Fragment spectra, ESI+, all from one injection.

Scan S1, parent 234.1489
**DOMINANT** 107.049 [C7H7O+],128.107 [C7H14NO+]
**MAJOR** 140.107 [C8H14NO+ (C6H6O lost)],234.149 [C14H20NO2+ precursor]
**MINOR** 83.086 [C6H11+]
Annotation?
Ion formula C14H20NO2+; adduct and structure open. Estimated probability 0.99. It comes off at 252 s.

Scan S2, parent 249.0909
**DOMINANT** 103.054 [C8H7+],131.049 [C9H7O+]
**MAJOR** 221.096 [C16H13O+ (CO lost)],249.091 [C17H13O2+ precursor]
**MINOR** 115.054 [C9H7+],193.101 [C15H13+ (C2O2 lost)],203.086 [C16H11+ (CH2O2 lost)],231.081 [C17H11O+ (H2O lost)]
**TRACE** 91.054,231.116
What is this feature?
Ion formula C17H13O2+; adduct and structure open. Estimated probability 1.00. It comes off at 254 s.

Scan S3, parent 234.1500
**DOMINANT** 107.049 [C7H7O+],128.107 [C7H14NO+]
**MAJOR** 140.107 [C8H14NO+ (C6H6O lost)],216.084,234.149 [C14H20NO2+ precursor]
**MINOR** 83.086 [C6H11+],97.065 [C6H9O+],99.080 [C6H11O+],216.138 [C14H18NO+ (H2O lost)]
**TRACE** 99.044
What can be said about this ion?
Ion formula C14H20NO2+; adduct and structure open. Estimated probability 0.99. It comes off at 258 s.

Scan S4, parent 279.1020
**DOMINANT** 233.096 [C17H13O+ (CH2O2 lost)],261.091 [C18H13O2+ (H2O lost)]
**MAJOR** 123.080,205.101 [C16H13+ (C2H2O3 lost)],215.086 [C17H11+ (CH2O2 + H2O lost)],233.061
**MINOR** 91.054 [C7H7+],149.024 [C8H5O3+],234.194,243.079
Which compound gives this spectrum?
Ion formula C18H15O3+; adduct and structure open. Estimated probability 1.00. It comes off at 261 s.

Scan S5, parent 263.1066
**DOMINANT** 245.096 [C18H13O+ (H2O lost)],263.107 [C18H15O2+ precursor]
**MAJOR** 119.049 [C8H7O+],131.049 [C9H7O+],217.101 [C17H13+ (CH2O2 lost)],227.086 [C18H11+ (2 H2O lost)]
**MINOR** 91.054 [C7H7+],103.054 [C8H7+],147.044 [C9H7O2+],235.112 [C17H15O+ (CO lost)]
What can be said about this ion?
Likely formula C18H14O2 ([M+H]+, ion C18H15O2+). Estimated probability 0.85. It comes off at 262 s.

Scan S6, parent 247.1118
**DOMINANT** 103.054 [C8H7+],131.049 [C9H7O+],229.101 [C18H13+ (H2O lost)]
**MAJOR** 91.054 [C7H7+],219.117 [C17H15+ (CO lost)],247.111 [C18H15O+ precursor]
**MINOR** 115.054 [C9H7+],117.070 [C9H9+],119.049 [C8H7O+],129.070 [C10H9+]
Which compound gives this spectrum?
Ion formula C18H15O+; adduct and structure open. Estimated probability 1.00. It comes off at 262 s.

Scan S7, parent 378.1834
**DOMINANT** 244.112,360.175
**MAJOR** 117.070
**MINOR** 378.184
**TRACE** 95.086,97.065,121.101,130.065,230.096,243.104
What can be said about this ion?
No annotation. It comes off at 266 s.

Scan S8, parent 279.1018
**DOMINANT** 261.091 [C18H13O2+ (H2O lost)]
**MAJOR** 215.086 [C17H11+ (CH2O2 + H2O lost)],243.080 [C18H11O+ (2 H2O lost)]
**MINOR** 133.028 [C8H5O2+],233.096 [C17H13O+ (CH2O2 lost)],244.088
**TRACE** 149.023,205.101,279.100 [C18H15O3+ precursor]
Best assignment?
Ion formula C18H15O3+; adduct and structure open. Estimated probability 1.00. It comes off at 267 s.

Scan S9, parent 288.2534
**DOMINANT** 88.076 [C4H10NO+],227.201 [C14H27O2+ (C2H7NO lost)]
**MAJOR** 106.086 [C4H12NO2+],288.254 [C16H34NO3+ precursor]
**TRACE** 85.101 [C6H13+]
Annotation?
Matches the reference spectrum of Lauryl diethanolamide. Formula C16H33NO3, ion [M+H]+, structure CCCCCCCCCCCC(=O)N(CCO)CCO. Branching and double-bond position are not determined by this spectrum. It comes off at 273 s.

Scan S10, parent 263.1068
**DOMINANT** 103.054 [C8H7+],131.049 [C9H7O+]
**MAJOR** 245.096 [C18H13O+ (H2O lost)],263.107 [C18H15O2+ precursor]
**MINOR** 145.065 [C10H9O+],207.117 [C16H15+ (C2O2 lost)],217.101 [C17H13+ (CH2O2 lost)],235.112 [C17H15O+ (CO lost)]
**TRACE** 105.070,157.134
Which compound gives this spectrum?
Ion formula C18H15O2+; adduct and structure open. Estimated probability 1.00. It comes off at 274 s.

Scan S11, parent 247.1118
**DOMINANT** 229.101 [C18H13+ (H2O lost)]
**MAJOR** 91.054 [C7H7+],103.054 [C8H7+],117.070 [C9H9+],124.087,131.049 [C9H7O+],219.117 [C17H15+ (CO lost)],247.112 [C18H15O+ precursor]
**MINOR** 115.054 [C9H7+],129.070 [C10H9+]
Best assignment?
Ion formula C18H15O+; adduct and structure open. Estimated probability 1.00. It comes off at 274 s.

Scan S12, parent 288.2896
**DOMINANT** 288.291 [C17H38NO2+ precursor]
**MAJOR** 88.076,106.086
**MINOR** 97.065 [C6H9O+],113.060,155.085,206.190,227.201
**TRACE** 91.054,107.086 [C8H11+]
What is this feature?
Ion formula C17H38NO2+; adduct and structure open. Estimated probability 1.00. It comes off at 278 s.

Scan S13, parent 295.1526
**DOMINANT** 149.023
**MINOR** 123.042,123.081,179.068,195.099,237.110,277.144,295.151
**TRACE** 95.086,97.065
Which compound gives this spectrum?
Not annotated. It comes off at 285 s.

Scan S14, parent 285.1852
**DOMINANT** 85.065 [C5H9O+],225.128 [C16H17O+ (C3H8O lost)],267.175 [C19H23O+ (H2O lost)]
**MINOR** 95.085 [C7H11+],155.086 [C12H11+],197.096 [C14H13O+ (C5H12O lost)],197.133 [C15H17+ (C4H8O2 lost)],207.118 [C16H15+ (C3H10O2 lost)],224.120 [C16H16O+•],285.186 [C19H25O2+ precursor]
What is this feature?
Ion formula C19H25O2+; adduct and structure open. Estimated probability 1.00. It comes off at 289 s.

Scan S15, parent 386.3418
**DOMINANT** 386.342 [C26H44NO+ precursor]
**MINOR** 91.054 [C7H7+],95.086 [C7H11+],105.070 [C8H9+],109.101 [C8H13+],117.070 [C9H9+],131.086 [C10H11+],143.086 [C11H11+],145.101 [C11H13+],157.101 [C12H13+]
Best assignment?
Ion formula C26H44NO+; adduct and structure open. Estimated probability 1.00. It comes off at 290 s.

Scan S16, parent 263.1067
**DOMINANT** 245.096 [C18H13O+ (H2O lost)]
**MAJOR** 217.101 [C17H13+ (CH2O2 lost)],227.086 [C18H11+ (2 H2O lost)],263.107 [C18H15O2+ precursor]
**MINOR** 91.054 [C7H7+],131.049 [C9H7O+],245.132
**TRACE** 175.058,202.078,230.109
Best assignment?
Likely formula C18H14O2 ([M+H]+, ion C18H15O2+). Estimated probability 0.85. It comes off at 292 s.

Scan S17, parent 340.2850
**DOMINANT** 322.274 [C20H36NO2+ (H2O lost)]
**MAJOR** 119.049 [C8H7O+],196.170 [C12H22NO+]
**MINOR** 81.070 [C6H9+],109.101 [C8H13+],184.133 [C10H18NO2+],213.091,246.149,258.059,277.216 [C18H29O2+ (C2H9NO lost)]
Identity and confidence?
Ion formula C20H38NO3+; adduct and structure open. Estimated probability 1.00. It comes off at 298 s.

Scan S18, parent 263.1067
**DOMINANT** 133.028 [C8H5O2+],245.096 [C18H13O+ (H2O lost)]
**MAJOR** 135.044 [C8H7O2+],217.101 [C17H13+ (CH2O2 lost)],227.086 [C18H11+ (2 H2O lost)],263.107 [C18H15O2+ precursor]
**MINOR** 91.054 [C7H7+],115.054 [C9H7+],202.078,245.133
Annotation?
Ion formula C18H15O2+; adduct and structure open. Estimated probability 1.00. It comes off at 299 s.

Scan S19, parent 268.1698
**DOMINANT** 122.060 [C7H8NO+],268.170 [C18H22NO+ precursor]
**MAJOR** 81.070 [C6H9+],147.117 [C11H15+]
**MINOR** 79.054 [C6H7+],105.034 [C7H5O+],105.070 [C8H9+],215.086
**TRACE** 136.076,233.096
What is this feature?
Ion formula C18H22NO+; adduct and structure open. Estimated probability 1.00. It comes off at 301 s.

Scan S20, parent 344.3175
**DOMINANT** 308.295 [C20H38NO+ (2 H2O lost)],326.306 [C20H40NO2+ (H2O lost)]
**MAJOR** 91.054 [C7H7+],95.086 [C7H11+],97.101 [C7H13+],105.070 [C8H9+]
**MINOR** 81.070 [C6H9+],89.060,109.101 [C8H13+],119.086 [C9H11+]
Identity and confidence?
Likely formula C20H41NO3 ([M+H]+, ion C20H42NO3+). Estimated probability 0.97. It comes off at 302 s.

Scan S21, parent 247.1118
**DOMINANT** 247.112 [C18H15O+ precursor]
**MAJOR** 219.117 [C17H15+ (CO lost)],229.101 [C18H13+ (H2O lost)]
**MINOR** 91.054 [C7H7+],115.054 [C9H7+],117.070 [C9H9+],124.087,204.093 [C16H12+•],232.089 [C17H12O+•]
**TRACE** 131.049 [C9H7O+]
What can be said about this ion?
Ion formula C18H15O+; adduct and structure open. Estimated probability 1.00. It comes off at 306 s.

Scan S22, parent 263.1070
**DOMINANT** 217.101 [C17H13+ (CH2O2 lost)],245.096 [C18H13O+ (H2O lost)],263.107 [C18H15O2+ precursor]
**MAJOR** 91.054 [C7H7+],117.070 [C9H9+],131.049 [C9H7O+],133.028 [C8H5O2+],135.044 [C8H7O2+],227.086 [C18H11+ (2 H2O lost)]
**MINOR** 103.054 [C8H7+]
Identity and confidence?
Ion formula C18H15O2+; adduct and structure open. Estimated probability 1.00. It comes off at 310 s.

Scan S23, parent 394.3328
**DOMINANT** 100.112 [C6H14N+],376.321 [C24H42NO2+ (H2O lost)],377.263
**MAJOR** 277.216 [C18H29O2+]
**MINOR** 83.086 [C6H11+],95.086 [C7H11+],117.070 [C9H9+],184.133 [C10H18NO2+],278.248 [C18H32NO+],295.227 [C18H31O3+ (C6H13N lost)]
Best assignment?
Likely formula C24H43NO3 ([M+H]+, ion C24H44NO3+). Estimated probability 0.95. It comes off at 311 s.

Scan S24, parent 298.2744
**DOMINANT** 298.274 [C18H36NO2+ precursor]
**MAJOR** 83.086 [C6H11+],95.086 [C7H11+],97.101 [C7H13+],109.101 [C8H13+],119.086 [C9H11+]
**MINOR** 81.070 [C6H9+],111.117 [C8H15+],123.117 [C9H15+],133.101 [C10H13+]
Best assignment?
Ion formula C18H36NO2+; adduct and structure open. Class: Fatty Acyls. Estimated probability 1.00. It comes off at 314 s.

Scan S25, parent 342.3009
**DOMINANT** 117.070 [C9H9+],324.290 [C20H38NO2+ (H2O lost)]
**MAJOR** 107.049 [C7H7O+],122.060 [C7H8NO+]
**MINOR** 95.085 [C7H11+],105.034 [C7H5O+],107.070 [C4H11O3+],204.138,233.060,342.300 [C20H40NO3+ precursor]
Which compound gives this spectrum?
Likely formula C20H39NO3 ([M+H]+, ion C20H40NO3+). Estimated probability 0.92. It comes off at 316 s.

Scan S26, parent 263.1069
**DOMINANT** 131.049 [C9H7O+],245.096 [C18H13O+ (H2O lost)],263.107 [C18H15O2+ precursor]
**MAJOR** 91.054 [C7H7+],103.054 [C8H7+],117.070 [C9H9+],133.028 [C8H5O2+],135.044 [C8H7O2+],217.101 [C17H13+ (CH2O2 lost)],227.086 [C18H11+ (2 H2O lost)]
What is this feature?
Ion formula C18H15O2+; adduct and structure open. Estimated probability 1.00. It comes off at 316 s.

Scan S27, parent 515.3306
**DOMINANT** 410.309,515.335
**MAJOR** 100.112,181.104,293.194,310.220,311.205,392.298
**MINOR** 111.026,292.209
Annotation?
No annotation. It comes off at 318 s.

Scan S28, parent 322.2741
**DOMINANT** 224.201 [C14H26NO+ (C6H10O lost)],322.274 [C20H36NO2+ precursor]
**MINOR** 81.070 [C6H9+],95.086 [C7H11+],99.080 [C6H11O+],114.091 [C6H12NO+],151.097,210.185 [C13H24NO+],259.206 [C18H27O+ (C2H9NO lost)],304.264 [C20H34NO+ (H2O lost)]
What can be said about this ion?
Ion formula C20H36NO2+; adduct and structure open. Estimated probability 1.00. It comes off at 319 s.

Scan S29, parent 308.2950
**DOMINANT** 308.295 [C20H38NO+ precursor]
**MINOR** 81.070 [C6H9+],83.086 [C6H11+],95.086 [C7H11+],109.101 [C8H13+],114.091 [C6H12NO+],128.107 [C7H14NO+],142.123 [C8H16NO+],156.138 [C9H18NO+],170.154 [C10H20NO+]
What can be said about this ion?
Likely formula C20H37NO ([M+H]+, ion C20H38NO+). Estimated probability 0.78. It comes off at 322 s.

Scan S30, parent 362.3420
**DOMINANT** 100.112 [C6H14N+],362.342 [C24H44NO+ precursor]
**MAJOR** 83.086 [C6H11+],95.086 [C7H11+]
**MINOR** 81.070 [C6H9+],97.101 [C7H13+],98.096 [C6H12N+],109.101 [C8H13+],123.117 [C9H15+],280.263 [C18H34NO+ (C6H10 lost)]
What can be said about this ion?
Ion formula C24H44NO+; adduct and structure open. Estimated probability 1.00. It comes off at 330 s.

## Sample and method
Organism or sample type: Marinobacter
Mass spectrometer: Q Exactive
Preparation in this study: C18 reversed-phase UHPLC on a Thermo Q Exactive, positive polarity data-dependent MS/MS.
Run details: treatment: iron 3 mM
Project: Bacterial inhibitory zone exp 20190118
